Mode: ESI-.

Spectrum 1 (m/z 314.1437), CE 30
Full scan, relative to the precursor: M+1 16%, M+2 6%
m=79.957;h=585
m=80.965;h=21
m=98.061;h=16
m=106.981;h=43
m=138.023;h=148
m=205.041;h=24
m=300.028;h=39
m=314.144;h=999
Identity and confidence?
Likely formula C15H25NO4S ([M-H]-, ion C15H24NO4S-). Likely class: Organic sulfonic acids and derivatives. (p = 1.00). RT 11.0 min.
Candidates for C15H25NO4S [M-H]-, with the chance of each: CCC=CCC=CCCC=CC(=O)N(C)CCS(=O)(=O)O (in silico): 0.15; other: 0.85
Assigned peaks: 106.981 = C2H3O3S-; 138.023 = C3H8NO3S-; 314.144 = precursor

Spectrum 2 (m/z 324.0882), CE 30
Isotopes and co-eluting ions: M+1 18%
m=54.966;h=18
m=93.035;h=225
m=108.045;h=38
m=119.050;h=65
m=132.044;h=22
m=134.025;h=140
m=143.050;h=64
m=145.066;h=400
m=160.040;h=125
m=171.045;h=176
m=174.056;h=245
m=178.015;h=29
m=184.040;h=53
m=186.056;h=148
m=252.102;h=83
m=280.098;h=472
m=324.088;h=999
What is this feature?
C18H15NO5, seen as [M-H]-; assigned to Avenanthramide O, O=C(C=CC=Cc1ccc(O)cc1)Nc1ccc(O)cc1C(=O)O. Likely class: Benzene and substituted derivatives. (p = 0.95). RT 10.3 min.
Candidates for C18H15NO5 [M-H]-, with the chance of each: Avenanthramide O, O=C(C=CC=Cc1ccc(O)cc1)Nc1ccc(O)cc1C(=O)O: 0.95; other: 0.05
Assigned peaks: 93.035 = C6H5O-; 108.045 = C6H6NO-; 119.050 = C8H7O-; 134.025 = C7H4NO2-; 143.050 = C10H7O-; 145.066 = C10H9O-; 160.040 = C9H6NO2-; 171.045 = C11H7O2-; 174.056 = C10H8NO2-; 184.040 = C11H6NO2-; 186.056 = C11H8NO2-; 252.102 = C16H14NO2- (loss of C2O3); 280.098 = C17H14NO3- (loss of CO2); 324.088 = precursor

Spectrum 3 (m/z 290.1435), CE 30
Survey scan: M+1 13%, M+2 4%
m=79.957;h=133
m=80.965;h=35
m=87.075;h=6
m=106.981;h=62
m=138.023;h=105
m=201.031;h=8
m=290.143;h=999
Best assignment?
Likely formula C13H25NO4S ([M-H]-, ion C13H24NO4S-). (p = 0.98). RT 10.5 min.
Assigned peaks: 80.965 = HO3S-; 106.981 = C2H3O3S-; 138.023 = C3H8NO3S-; 290.143 = precursor

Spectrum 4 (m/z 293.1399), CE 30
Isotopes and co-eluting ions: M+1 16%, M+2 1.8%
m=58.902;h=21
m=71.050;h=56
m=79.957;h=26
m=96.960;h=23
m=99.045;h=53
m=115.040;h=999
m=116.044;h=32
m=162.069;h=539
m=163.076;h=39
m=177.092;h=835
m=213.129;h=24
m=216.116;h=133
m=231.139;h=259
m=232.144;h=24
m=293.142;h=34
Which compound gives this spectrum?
Ion formula C16H21O5-; adduct and structure open. (p = 1.00). RT 10.9 min.
Assigned peaks: 71.050 = C4H7O-; 99.045 = C5H7O2-; 115.040 = C5H7O3-; 162.069 = C10H10O2-•; 177.092 = C11H13O2-; 216.116 = C14H16O2-•; 231.139 = C15H19O2- (loss of CH2O3); 293.142 = precursor

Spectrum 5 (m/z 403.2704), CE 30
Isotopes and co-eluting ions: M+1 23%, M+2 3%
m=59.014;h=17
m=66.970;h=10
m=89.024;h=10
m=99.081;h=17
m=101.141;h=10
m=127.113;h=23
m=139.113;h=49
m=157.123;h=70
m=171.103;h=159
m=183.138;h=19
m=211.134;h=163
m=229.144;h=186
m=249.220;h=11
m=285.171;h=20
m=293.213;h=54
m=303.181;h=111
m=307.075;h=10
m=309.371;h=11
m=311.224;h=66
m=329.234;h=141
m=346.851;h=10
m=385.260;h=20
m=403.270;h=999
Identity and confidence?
Ion formula C21H39O7-; adduct and structure open. (p = 1.00). RT 10.9 min.
Assigned peaks: 59.014 = C2H3O2-; 89.024 = C3H5O3-; 99.081 = C6H11O-; 127.113 = C8H15O-; 139.113 = C9H15O-; 157.123 = C9H17O2-; 171.103 = C9H15O3-; 183.138 = C11H19O2-; 211.134 = C12H19O3-; 229.144 = C12H21O4-; 285.171 = C15H25O5-; 293.213 = C18H29O3-; 303.181 = C15H27O6-; 311.224 = C18H31O4- (loss of C3H8O3); 329.234 = C18H33O5- (loss of C3H6O2); 385.260 = C21H37O6- (loss of H2O); 403.270 = precursor

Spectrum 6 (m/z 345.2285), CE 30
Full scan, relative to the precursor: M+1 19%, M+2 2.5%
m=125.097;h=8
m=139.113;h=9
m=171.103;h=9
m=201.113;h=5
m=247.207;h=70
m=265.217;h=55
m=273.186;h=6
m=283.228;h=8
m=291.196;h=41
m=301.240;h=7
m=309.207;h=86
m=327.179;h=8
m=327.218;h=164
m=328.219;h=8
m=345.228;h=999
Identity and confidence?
Ion formula C18H33O6-; adduct and structure open. Likely class: Fatty Acyls. (p = 1.00). RT 10.9 min.
Assigned peaks: 125.097 = C8H13O-; 139.113 = C9H15O-; 171.103 = C9H15O3-; 247.207 = C17H27O- (loss of CH6O5); 265.217 = C17H29O2- (loss of CH4O4); 283.228 = C17H31O3- (loss of CH2O3); 291.196 = C18H27O3- (loss of 3 H2O); 301.240 = C17H33O4- (loss of CO2); 309.207 = C18H29O4- (loss of 2 H2O); 327.218 = C18H31O5- (loss of H2O); 345.228 = precursor

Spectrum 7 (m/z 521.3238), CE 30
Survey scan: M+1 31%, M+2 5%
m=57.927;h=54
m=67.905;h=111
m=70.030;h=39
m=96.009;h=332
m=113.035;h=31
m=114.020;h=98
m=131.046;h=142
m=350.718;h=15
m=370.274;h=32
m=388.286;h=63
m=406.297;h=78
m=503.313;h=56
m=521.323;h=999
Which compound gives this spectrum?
Ion formula C28H45N2O7-; adduct and structure open. Likely class: Steroids and steroid derivatives. (p = 1.00). RT 10.9 min.
Assigned peaks: 70.030 = C3H4NO-; 96.009 = C4H2NO2-; 113.035 = C4H5N2O2-; 114.020 = C4H4NO3-; 131.046 = C4H7N2O3-; 370.274 = C24H36NO2-; 388.286 = C24H38NO3-; 406.297 = C24H40NO4-; 503.313 = C28H43N2O6- (loss of H2O); 521.323 = precursor

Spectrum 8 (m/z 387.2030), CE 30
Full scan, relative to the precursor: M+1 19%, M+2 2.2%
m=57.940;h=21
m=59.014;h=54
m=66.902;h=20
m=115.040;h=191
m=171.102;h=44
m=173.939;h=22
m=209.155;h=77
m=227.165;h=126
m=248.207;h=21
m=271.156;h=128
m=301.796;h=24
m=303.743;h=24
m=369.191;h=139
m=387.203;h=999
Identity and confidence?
Likely formula C19H32O8 ([M-H]-, ion C19H31O8-). Likely class: Fatty Acyls. (p = 0.97). RT 10.7 min.
Assigned peaks: 59.014 = C2H3O2-; 115.040 = C5H7O3-; 171.102 = C9H15O3-; 209.155 = C13H21O2-; 227.165 = C13H23O3-; 271.156 = C14H23O5-; 369.191 = C19H29O7- (loss of H2O); 387.203 = precursor

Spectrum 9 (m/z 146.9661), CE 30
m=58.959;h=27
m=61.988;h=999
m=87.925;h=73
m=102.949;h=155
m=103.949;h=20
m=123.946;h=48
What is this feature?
Not annotated. RT 10.5 min.

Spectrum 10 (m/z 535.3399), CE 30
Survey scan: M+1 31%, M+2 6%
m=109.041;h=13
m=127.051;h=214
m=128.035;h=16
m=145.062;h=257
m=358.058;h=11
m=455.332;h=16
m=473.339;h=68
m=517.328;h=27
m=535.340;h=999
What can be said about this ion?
Neutral formula C29H48N2O7 ([M-H]-); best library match Gln-CA, SMILES CC(CCC(=O)NC(CCC(N)=O)C(=O)O)C1CCC2C3C(O)CC4CC(O)CCC4(C)C3CC(O)C12C. The isomer Gln-aMCA (CC(CCC(=O)NC(CCC(N)=O)C(=O)O)C1CCC2C3C(O)C(O)C4CC(O)CCC4(C)C3CCC12C) fits about as well. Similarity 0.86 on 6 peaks. RT 11.0 min.
Assigned peaks: 109.041 = C5H5N2O-; 127.051 = C5H7N2O2-; 128.035 = C5H6NO3-; 145.062 = C5H9N2O3-; 473.339 = C28H45N2O4- (loss of CH2O3); 517.328 = C29H45N2O6- (loss of H2O); 535.340 = precursor

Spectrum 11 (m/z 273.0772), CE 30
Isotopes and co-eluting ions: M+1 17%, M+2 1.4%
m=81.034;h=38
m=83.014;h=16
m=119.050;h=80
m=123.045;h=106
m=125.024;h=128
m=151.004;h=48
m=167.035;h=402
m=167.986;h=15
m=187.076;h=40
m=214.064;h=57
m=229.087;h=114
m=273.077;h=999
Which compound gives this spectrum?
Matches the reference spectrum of phloretin. Formula C15H14O5, ion [M-H]-, structure c1cc(CCC(=O)c2c(O)cc(O)cc2O)ccc1O. (Linear 1,3-diarylpropanoids). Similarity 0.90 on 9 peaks. RT 10.5 min.
Assigned peaks: 81.034 = C5H5O-; 83.014 = C4H3O2-; 119.050 = C8H7O-; 123.045 = C7H7O2-; 125.024 = C6H5O3-; 167.035 = C8H7O4-; 187.076 = C12H11O2- (loss of C3H2O3); 229.087 = C14H13O3- (loss of CO2); 273.077 = precursor

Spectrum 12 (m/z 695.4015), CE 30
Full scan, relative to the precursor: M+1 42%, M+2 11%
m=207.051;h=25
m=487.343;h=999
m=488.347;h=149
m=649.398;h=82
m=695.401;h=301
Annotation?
Ion formula C37H59O12-; adduct and structure open. Likely class: Prenol lipids. (p = 0.99). RT 10.7 min.
Assigned peaks: 487.343 = C30H47O5-; 649.398 = C36H57O10- (loss of CH2O2); 695.401 = precursor

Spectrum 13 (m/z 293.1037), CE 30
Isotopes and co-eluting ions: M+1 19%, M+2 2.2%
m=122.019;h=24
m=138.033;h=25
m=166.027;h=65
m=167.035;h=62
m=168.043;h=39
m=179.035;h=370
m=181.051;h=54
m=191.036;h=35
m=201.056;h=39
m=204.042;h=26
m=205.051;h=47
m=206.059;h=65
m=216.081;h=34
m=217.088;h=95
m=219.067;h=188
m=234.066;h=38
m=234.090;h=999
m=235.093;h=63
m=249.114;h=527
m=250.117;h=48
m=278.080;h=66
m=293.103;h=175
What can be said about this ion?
Ion formula C15H17O6-; adduct and structure open. (p = 0.94). RT 10.4 min.
Assigned peaks: 167.035 = C8H7O4-; 179.035 = C9H7O4-; 181.051 = C9H9O4-; 205.051 = C11H9O4- (loss of C4H8O2); 217.088 = C13H13O3- (loss of C2H4O3); 219.067 = C12H11O4- (loss of C3H6O2); 234.090 = C13H14O4-•; 249.114 = C14H17O4- (loss of CO2); 293.103 = precursor

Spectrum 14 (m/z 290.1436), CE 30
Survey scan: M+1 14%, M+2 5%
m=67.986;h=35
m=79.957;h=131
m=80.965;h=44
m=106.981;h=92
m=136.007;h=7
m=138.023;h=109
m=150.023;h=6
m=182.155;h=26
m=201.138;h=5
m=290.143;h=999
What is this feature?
Likely formula C13H25NO4S ([M-H]-, ion C13H24NO4S-). (p = 0.97). RT 11.0 min.
Assigned peaks: 80.965 = HO3S-; 106.981 = C2H3O3S-; 136.007 = C3H6NO3S-; 138.023 = C3H8NO3S-; 150.023 = C4H8NO3S-; 182.155 = C11H20NO-; 290.143 = precursor

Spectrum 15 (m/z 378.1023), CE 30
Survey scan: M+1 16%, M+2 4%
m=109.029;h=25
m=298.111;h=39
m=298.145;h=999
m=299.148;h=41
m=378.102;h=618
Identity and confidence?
Likely formula C18H21NO6S ([M-H]-, ion C18H20NO6S-). (p = 0.96). RT 10.8 min.
Assigned peaks: 298.145 = C18H20NO3- (loss of SO3); 378.102 = precursor

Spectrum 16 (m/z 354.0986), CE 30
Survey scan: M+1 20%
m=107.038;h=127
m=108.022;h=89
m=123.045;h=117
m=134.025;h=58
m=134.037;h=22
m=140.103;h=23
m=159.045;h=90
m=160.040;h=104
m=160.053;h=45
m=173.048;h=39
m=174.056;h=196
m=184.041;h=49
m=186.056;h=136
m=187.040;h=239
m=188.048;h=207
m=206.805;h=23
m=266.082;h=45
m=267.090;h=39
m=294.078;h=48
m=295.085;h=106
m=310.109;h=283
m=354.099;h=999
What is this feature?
Ion formula C19H16NO6-; adduct and structure open. Likely class: Benzene and substituted derivatives. (p = 0.99). RT 10.6 min.
Assigned peaks: 107.038 = C6H5NO-•; 108.022 = C6H4O2-•; 123.045 = C7H7O2-; 134.025 = C7H4NO2-; 159.045 = C10H7O2-; 160.040 = C9H6NO2-; 160.053 = C10H8O2-•; 173.048 = C10H7NO2-•; 174.056 = C10H8NO2-; 184.041 = C11H6NO2-; 186.056 = C11H8NO2-; 187.040 = C11H7O3-; 188.048 = C11H8O3-•; 266.082 = C16H12NO3- (loss of C3H4O3); 267.090 = C16H13NO3-•; 294.078 = C17H12NO4- (loss of C2H4O2); 295.085 = C17H13NO4-•; 310.109 = C18H16NO4- (loss of CO2); 354.099 = precursor

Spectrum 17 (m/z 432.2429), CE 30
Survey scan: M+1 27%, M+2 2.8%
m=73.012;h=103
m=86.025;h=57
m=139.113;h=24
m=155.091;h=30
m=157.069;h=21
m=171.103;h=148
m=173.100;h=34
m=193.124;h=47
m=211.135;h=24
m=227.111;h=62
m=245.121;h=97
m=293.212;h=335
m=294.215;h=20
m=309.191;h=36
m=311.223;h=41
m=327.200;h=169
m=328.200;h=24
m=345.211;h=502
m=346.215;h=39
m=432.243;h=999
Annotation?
Tentative composition C21H38NO6S-. (p = 0.51). RT 10.9 min.
Assigned peaks: 73.012 = C3H5S-; 86.025 = C3H4NO2-; 139.113 = C9H15O-; 155.091 = C9H15S-; 157.069 = C8H13OS-; 171.103 = C9H15O3-; 173.100 = C9H17OS-; 193.124 = C12H17O2-; 211.135 = C12H19O3-; 227.111 = C12H19O2S-; 245.121 = C12H21O3S-; 293.212 = C18H29O3-; 309.191 = C18H29O2S-; 311.223 = C18H31O4-; 327.200 = C18H31O3S-; 345.211 = C18H33O4S- (loss of C3H5NO2); 432.243 = precursor

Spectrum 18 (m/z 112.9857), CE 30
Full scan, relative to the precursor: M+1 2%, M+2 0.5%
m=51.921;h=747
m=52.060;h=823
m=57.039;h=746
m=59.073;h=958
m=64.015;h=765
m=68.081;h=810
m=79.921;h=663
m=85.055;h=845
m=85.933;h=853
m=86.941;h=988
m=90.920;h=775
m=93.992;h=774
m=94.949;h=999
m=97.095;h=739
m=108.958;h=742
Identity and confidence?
No confident match or formula. RT 11.0 min.

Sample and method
Instrument: Thermo Scientific Q Exactive Plus
